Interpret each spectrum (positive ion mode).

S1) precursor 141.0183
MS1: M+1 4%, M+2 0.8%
67.018	6	C4H3O+
69.034	5	C4H5O+
81.045	5
85.029	5	C4H5O2+
95.013	100	C5H3O2+
97.029	9	C5H5O2+
123.008	9
123.056	28
141.018	42	precursor
Which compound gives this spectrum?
Ion formula C6H5O4+; adduct and structure open. Possibly formed in the source. (p = 1.00). RT 0.9 min. Collision energy 32.

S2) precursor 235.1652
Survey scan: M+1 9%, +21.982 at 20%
72.081	68	C4H10N+
118.086	100	C5H12NO2+
Best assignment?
Ion formula C10H23N2O4+; adduct and structure open. (p = 1.00). RT 0.9 min. Collision energy 32.

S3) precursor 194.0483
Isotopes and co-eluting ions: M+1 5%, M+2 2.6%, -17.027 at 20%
73.028	4	C3H5O2+
102.027	8
105.001	100	C3H5O2S+
141.019	5
158.016	4
177.022	53	C6H9O4S+
194.051	5
Identity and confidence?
Ion formula C6H12NO4S+; adduct and structure open. (p = 1.00). RT 0.9 min. Collision energy 32.

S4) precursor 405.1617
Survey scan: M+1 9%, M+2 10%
84.045	81	C4H6NO+
84.081	46	C5H10N+
97.029	22	C5H5O2+
102.055	51	C4H8NO2+
129.066	22	C5H9N2O2+
129.102	13	C6H13N2O+
130.050	100	C5H8NO3+
130.085	37
144.012	13
147.077	91	C5H11N2O3+
147.113	59	C6H15N2O2+
148.060	14	C5H10NO4+
156.983	18
174.992	23
195.077	14	C9H11N2O3+
213.085	13
213.126	11	C13H15N3+•
223.071	19	C10H11N2O4+
230.982	13
231.096	8
240.098	23	C10H14N3O4+
241.082	63	C10H13N2O5+
248.992	17
258.107	52
259.088	33	C5H15N4O8+
276.109	8	C11H18NO7+
276.158	22
387.184	24
Best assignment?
C15H25N4O9+; most likely C15H24N4O9 as [M+H]+. No structure assigned. (p = 0.97). RT 0.9 min. Collision energy 32.

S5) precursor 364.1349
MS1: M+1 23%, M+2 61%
56.050	8	C3H6N+
70.029	13	C3H4NO+
72.081	7	C4H10N+
74.060	27	C3H8NO+
84.044	30	C4H6NO+
98.060	31	C5H8NO+
102.055	22	C4H8NO2+
125.071	21	C6H9N2O+
126.055	24	C6H8NO2+
129.103	11	C6H13N2O+
130.050	47	C5H8NO3+
143.082	26	C6H11N2O2+
144.066	18	C6H10NO3+
148.060	100	C5H10NO4+
154.050	8	C7H8NO3+
171.077	83	C7H11N2O3+
174.076	7	C7H12NO4+
189.087	65	C7H13N2O4+
190.016	21
199.071	12	C8H11N2O4+
217.082	71	C8H13N2O5+
231.096	9
249.108	17	C9H17N2O6+
273.108	72	C11H17N2O6+
300.119	8	C12H18N3O6+
329.098	10	C13H17N2O8+
346.124	38	C13H20N3O8+
364.135	14	precursor
What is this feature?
C13H22N3O9+; most likely C13H21N3O9 as [M+H]+. No structure assigned. (p = 0.99). RT 0.9 min. Collision energy 32.

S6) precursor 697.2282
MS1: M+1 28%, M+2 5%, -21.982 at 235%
388.121	7	C14H23NNaO10+
406.132	100	C14H25NNaO11+
697.227	8	precursor
Best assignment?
6'-SLN, CC(=O)NC1C(O)OC(CO)C(OC2OC(COC3(C(=O)O)CC(O)C(NC(C)=O)C(C(O)C(O)CO)O3)C(O)C(O)C2O)C1O or a close isomer (C25H42N2O19, [M+Na]+). (p = 1.00). RT 0.9 min. Collision energy 32.
Structure candidates for C25H42N2O19 [M+Na]+, most likely first: CC(=O)NC1C(O)OC(COC2(C(=O)O)CC(O)C(NC(C)=O)C(C(O)C(O)CO)O2)C(OC2OC(CO)C(O)C(O)C2O)C1O, p=0.07 | 3'-SLN, CC(=O)NC1C(O)OC(CO)C(OC2OC(CO)C(O)C(OC3(C(=O)O)CC(O)C(NC(C)=O)C(C(O)C(O)CO)O3)C2O)C1O, p=0.07 | CC(=O)NC1C(O)OC(CO)C(OC2OC(CO)C(OC3(C(=O)O)CC(O)C(NC(C)=O)C(C(O)C(O)CO)O3)C(O)C2O)C1O, p=0.07 | 6'-SLN, CC(=O)NC1C(O)OC(CO)C(OC2OC(COC3(C(=O)O)CC(O)C(NC(C)=O)C(C(O)C(O)CO)O3)C(O)C(O)C2O)C1O, p=0.06 | Adgggg, CC(=O)NC1C(O)CC(OC2C(O)C(CO)OC(OC3C(O)C(CO)OC(O)C3NC(C)=O)C2O)(C(=O)O)OC1C(O)C(O)CO, p=0.04 | not listed, p=0.69

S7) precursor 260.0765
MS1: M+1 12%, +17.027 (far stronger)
84.045	38	C4H6NO+
84.081	16	C5H10N+
85.029	22	C4H5O2+
85.047	3
85.085	5
102.055	19	C4H8NO2+
129.102	23
130.050	11	C5H8NO3+
130.087	5	C6H12NO2+
130.106	12
131.034	5	C5H7O4+
131.089	2
131.108	10
132.091	6
147.113	3
148.117	2
149.118	4
150.056	2	C8H8NO2+
159.103	2
168.066	46	C8H10NO3+
185.055	2
196.060	33	C9H10NO4+
214.071	40	C9H12NO5+
224.130	3
242.067	35
242.140	8
243.122	2
260.078	100	precursor
Annotation?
C10H14NO7+; most likely C10H13NO7 as [M+H]+. No structure assigned. Class: Carboxylic acids and derivatives. (p = 0.85). RT 0.8 min. Collision energy 32.
Structure candidates, most likely first: O=C(O)CCC(C(=O)O)N1C(=O)CCC1C(=O)O as [M+H]+ (in silico), p=0.13 | 2-(1,3-dicarboxypropylamino)pentanedioic acid, O=C(O)CCC(NC(CCC(=O)O)C(=O)O)C(=O)O as [M+H-H2O]+, p=0.05 | not listed, p=0.82

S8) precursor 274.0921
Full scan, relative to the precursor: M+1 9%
60.045	14	C2H6NO+
96.044	7	C5H6NO+
103.039	11	C4H7O3+
110.060	8	C6H8NO+
120.045	10	C7H6NO+
121.029	100	C7H5O2+
122.060	7	C7H8NO+
123.044	9	C7H7O2+
125.024	7	C6H5O3+
136.039	8	C7H6NO2+
138.055	11	C7H8NO2+
150.055	19	C8H8NO2+
151.039	24	C8H7O3+
154.050	9	C7H8NO3+
166.050	13	C8H8NO3+
167.034	69	C8H7O4+
168.065	8	C8H10NO3+
172.060	14	C7H10NO4+
178.049	11	C9H8NO3+
179.034	26	C9H7O4+
184.060	8	C8H10NO4+
196.061	21	C9H10NO4+
197.045	54	C9H9O5+
214.071	18	C9H12NO5+
215.055	11	C9H11O6+
232.082	13	C9H14NO6+
256.081	8	C11H14NO6+
274.092	52	precursor
What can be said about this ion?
Ion formula C11H16NO7+; adduct and structure open. Class: Organooxygen compounds. (p = 1.00). RT 0.9 min. Collision energy 32.

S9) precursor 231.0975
56.050	12	C3H6N+
70.065	46	C4H8N+
74.060	9	C3H8NO+
84.044	48	C4H6NO+
102.055	58	C4H8NO2+
124.991	8
130.050	16	C5H8NO3+
139.087	6	C7H11N2O+
140.071	9	C7H10NO2+
140.987	12
141.066	11	C6H9N2O2+
142.087	7	C7H12NO2+
143.001	6
143.090	19
150.056	6
156.982	13
158.997	8
162.103	9
168.066	85	C8H10NO3+
168.095	6
174.991	13
185.092	62	C8H13N2O3+
186.076	7	C8H12NO4+
187.072	9	C7H11N2O4+
187.108	7	C8H15N2O3+
196.061	17	C9H10NO4+
214.071	37	C9H12NO5+
231.098	100	precursor
What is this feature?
Ion formula C9H15N2O5+; adduct and structure open. (p = 1.00). RT 0.8 min. Collision energy 32.

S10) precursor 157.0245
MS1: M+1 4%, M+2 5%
61.040	2
68.013	6	C3H2NO+
83.013	3
85.028	2
86.024	4	C3H4NO2+
111.019	21	C4H3N2O2+
129.019	2
139.014	14	C5H3N2O3+
157.025	100	precursor
What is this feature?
[M+H]+, C5H4N2O4, O=C(O)c1cc(O)nc(O)n1, Orotic acid [level 2]. RT 0.9 min. Collision energy 32.

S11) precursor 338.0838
70.065	12	C4H8N+
110.072	5	C5H8N3+
116.071	21	C5H10NO2+
121.028	6	C7H5O2+
122.027	15	C3H8NO2S+
124.076	9	C7H10NO+
125.071	10	C6H9N2O+
126.055	5	C6H8NO2+
138.055	25	C7H8NO2+
168.066	9	C8H10NO3+
170.081	16	C8H12NO3+
171.077	20	C7H11N2O3+
195.026	9	C5H11N2O2S2+
199.054	4	C8H11N2O2S+
200.038	17	C8H10NO3S+
204.087	6
217.064	100	C8H13N2O3S+
241.031	7	C6H13N2O4S2+
338.083	29	precursor
Identity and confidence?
C11H20N3O5S2+; most likely C11H19N3O5S2 as [M+H]+. No structure assigned. (p = 0.99). RT 0.8 min. Collision energy 32.
Structure candidates for C11H19N3O5S2 [M+H]+, most likely first: NC(CSSCC(N)C(=O)N1CCCC1C(=O)O)C(=O)O (in silico), p=0.22 | not listed, p=0.78

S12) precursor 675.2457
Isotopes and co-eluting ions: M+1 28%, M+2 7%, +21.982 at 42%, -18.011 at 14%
84.044	7	C4H6NO+
121.028	13	C7H5O2+
126.055	42	C6H8NO2+
138.055	84	C7H8NO2+
144.066	10	C6H10NO3+
167.035	11	C8H7O4+
168.066	44	C8H10NO3+
179.034	5	C9H7O4+
186.076	26	C8H12NO4+
197.044	10	C9H9O5+
204.087	100	C8H14NO5+
222.097	34	C8H16NO6+
256.082	4	C11H14NO6+
274.092	43	C11H16NO7+
292.103	12	C11H18NO8+
366.140	21	C14H24NO10+
384.150	7
What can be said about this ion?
Level 2: 3'-SLN | C25H42N2O19 | [M+H]+ | OC1CC(OC2C(O)C(CO)OC(OC3C(CO)OC(O)C(NC(C)=O)C3O)C2O)(C(=O)O)OC(C(O)C(O)CO)C1NC(C)=O The isomer 6'-SLN (CC(=O)NC1C(O)OC(CO)C(OC2OC(COC3(C(=O)O)CC(O)C(NC(C)=O)C(C(O)C(O)CO)O3)C(O)C(O)C2O)C1O) fits about as well. RT 0.9 min. Collision energy 32.

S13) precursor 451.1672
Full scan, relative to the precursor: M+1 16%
60.045	53	C2H6NO+
74.060	41	C3H8NO+
84.044	15	C4H6NO+
102.055	12	C4H8NO2+
105.066	42	C3H9N2O2+
130.050	20	C5H8NO3+
148.061	48	C5H10NO4+
154.049	17	C7H8NO3+
157.061	10	C6H9N2O3+
171.076	32	C7H11N2O3+
182.045	12	C8H8NO4+
189.087	18	C7H13N2O4+
200.056	53	C8H10NO5+
203.066	48	C7H11N2O5+
217.081	18	C8H13N2O5+
231.097	14	C9H15N2O5+
240.097	10
249.108	45	C9H17N2O6+
258.106	25
273.108	14	C11H17N2O6+
276.118	15
286.103	33	C11H16N3O6+
304.114	100	C11H18N3O7+
329.098	63	C13H17N2O8+
346.123	13
415.144	21
433.157	44	C16H25N4O10+
451.166	77	precursor
What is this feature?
C16H27N4O11+; most likely C16H26N4O11 as [M+H]+. No structure assigned. (p = 1.00). RT 0.9 min. Collision energy 32.
Structure candidates for C16H26N4O11 [M+H]+, most likely first: CC(O)C(NC(=O)C(CC(=O)O)NC(=O)C(N)CO)C(=O)NC(CCC(=O)O)C(=O)O (in silico), p=0.20 | not listed, p=0.80

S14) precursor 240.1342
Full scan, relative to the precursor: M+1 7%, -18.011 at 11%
72.081	4	C4H10N+
84.045	9	C4H6NO+
84.081	16	C5H10N+
129.102	100	C6H13N2O+
222.124	16	C11H16N3O2+
240.138	28
Best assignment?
Ion formula C11H18N3O3+; adduct and structure open. Class: Carboxylic acids and derivatives. (p = 0.91). RT 0.9 min. Collision energy 32.

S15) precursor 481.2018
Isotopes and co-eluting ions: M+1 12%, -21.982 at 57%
155.043	31	C4H8N2NaO3+
252.096	100	C9H15N3NaO4+
Which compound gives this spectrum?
Ion formula C18H30N6NaO8+; adduct and structure open. (p = 0.99). RT 1.0 min. Collision energy 32.

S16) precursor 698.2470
305.083	6
388.121	11	C14H23NNaO10+
389.125	6
406.132	100	C14H25NNaO11+
407.135	90
552.188	6
698.242	21	precursor
What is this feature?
Glycan Le-b Tetra, CC(=O)NC1C(O)OC(CO)C(OC2OC(C)C(O)C(O)C2O)C1OC1OC(CO)C(O)C(O)C1OC1OC(C)C(O)C(O)C1O or a close isomer (C26H45NO19, [M+Na]+). (p = 0.94). RT 0.9 min. Collision energy 32.

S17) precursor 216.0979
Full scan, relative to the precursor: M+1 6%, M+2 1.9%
54.027	1
55.055	1	C4H7+
56.050	2	C3H6N+
70.065	1	C4H8N+
72.081	5	C4H10N+
74.060	17	C3H8NO+
84.044	1	C4H6NO+
84.081	2	C5H10N+
87.055	3	C3H7N2O+
90.055	1	C3H8NO2+
102.055	1	C4H8NO2+
115.050	3	C4H7N2O2+
127.050	1	C5H7N2O2+
129.102	1	C6H13N2O+
130.086	1	C6H12NO2+
140.081	1	C6H10N3O+
158.092	1	C6H12N3O2+
170.094	3	C7H12N3O2+
188.103	3	C7H14N3O3+
198.086	4
216.097	100	precursor
Best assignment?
Ion formula C8H14N3O4+; adduct and structure open. (p = 0.99). RT 0.8 min. Collision energy 32.

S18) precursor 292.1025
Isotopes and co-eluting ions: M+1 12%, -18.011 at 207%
60.045	24	C2H6NO+
84.045	12	C4H6NO+
85.029	14	C4H5O2+
103.039	28	C4H7O3+
110.059	11	C6H8NO+
121.029	76	C7H5O2+
123.044	23	C7H7O2+
126.055	23	C6H8NO2+
138.055	15	C7H8NO2+
150.055	17	C8H8NO2+
151.039	21	C8H7O3+
154.050	13	C7H8NO3+
166.049	11	C8H8NO3+
167.034	66	C8H7O4+
172.061	19	C7H10NO4+
177.956	15
178.050	15	C9H8NO3+
179.034	26	C9H7O4+
184.060	12	C8H10NO4+
186.077	11	C8H12NO4+
196.060	27	C9H10NO4+
197.045	48	C9H9O5+
214.071	38	C9H12NO5+
215.054	13	C9H11O6+
232.081	40	C9H14NO6+
256.082	15	C11H14NO6+
274.093	69	C11H16NO7+
292.103	100	precursor
Annotation?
Ion formula C11H18NO8+; adduct and structure open. (p = 1.00). RT 0.9 min. Collision energy 32.

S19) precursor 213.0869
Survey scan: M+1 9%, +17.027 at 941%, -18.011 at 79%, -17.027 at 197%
70.065	7	C4H8N+
125.071	23	C6H9N2O+
171.077	39	C7H11N2O3+
196.060	100	C9H10NO4+
Best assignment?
Ion formula C9H13N2O4+; adduct and structure open. (p = 0.99). RT 0.9 min. Collision energy 32.

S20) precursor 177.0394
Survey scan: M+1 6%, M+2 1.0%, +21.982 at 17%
57.034	7	C3H5O+
69.034	6	C4H5O+
85.028	33	C4H5O2+
95.013	100	C5H3O2+
97.029	9	C5H5O2+
105.001	6
111.008	4	C5H3O3+
113.023	16	C5H5O3+
129.018	18	C5H5O4+
141.018	32	C6H5O4+
Which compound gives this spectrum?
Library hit: Ascorbic acid; C6H8O6; [M+H]+; O=C1OC(C(O)CO)C(O)=C1O. Ambiguous: OCC(O)c1oc(O)c(O)c1O fits too. RT 0.9 min. Collision energy 32.

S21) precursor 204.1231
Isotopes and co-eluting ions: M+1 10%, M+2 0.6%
60.081	15	C3H10N+
85.028	100	C4H5O2+
144.102	5	C7H14NO2+
145.050	23	C6H9O4+
204.123	76	precursor
Which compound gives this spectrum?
Ion formula C9H18NO4+; adduct and structure open. (p = 1.00). RT 0.9 min. Collision energy 32.

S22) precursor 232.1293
55.055	6	C4H7+
56.050	10	C3H6N+
70.065	41	C4H8N+
71.069	9
72.081	100	C4H10N+
74.060	7	C3H8NO+
84.045	8	C4H6NO+
85.029	23	C4H5O2+
87.055	8	C3H7N2O+
102.055	38	C4H8NO2+
103.039	9	C4H7O3+
103.057	5
112.039	10	C5H6NO2+
124.040	5	C6H6NO2+
130.049	5	C5H8NO3+
132.960	4
133.061	95	C4H9N2O3+
140.071	29	C7H10NO2+
144.065	5	C6H10NO3+
168.065	9	C8H10NO3+
169.069	6
172.097	8	C8H14NO3+
186.020	5
186.075	82
196.063	4
198.065	4
214.071	12
215.106	14
Annotation?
C9H18N3O4+; most likely C9H17N3O4 as [M+H]+. No structure assigned. (p = 1.00). RT 0.9 min. Collision energy 32.
Structure candidates for C9H17N3O4 [M+H]+, most likely first: H-Val-Asn-OH, CC(C)C(N)C(=O)NC(CC(N)=O)C(=O)O, p=0.28 | not listed, p=0.72

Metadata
Species: Homo sapiens
MS platform: Thermo Q Exactive HF-X Orbitrap
Preparation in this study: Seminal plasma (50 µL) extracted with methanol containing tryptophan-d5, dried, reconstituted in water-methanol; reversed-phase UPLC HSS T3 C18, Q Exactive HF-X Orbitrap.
Birth outcome: Live birth
Clinical group: normal semen quality
Material: seminal plasma
Run details: chromatography: Reversed phase; Acquity UPLC HSS T3 C18 (100 x 2.1mm, 1.8um); seminal quality: NSQ
Data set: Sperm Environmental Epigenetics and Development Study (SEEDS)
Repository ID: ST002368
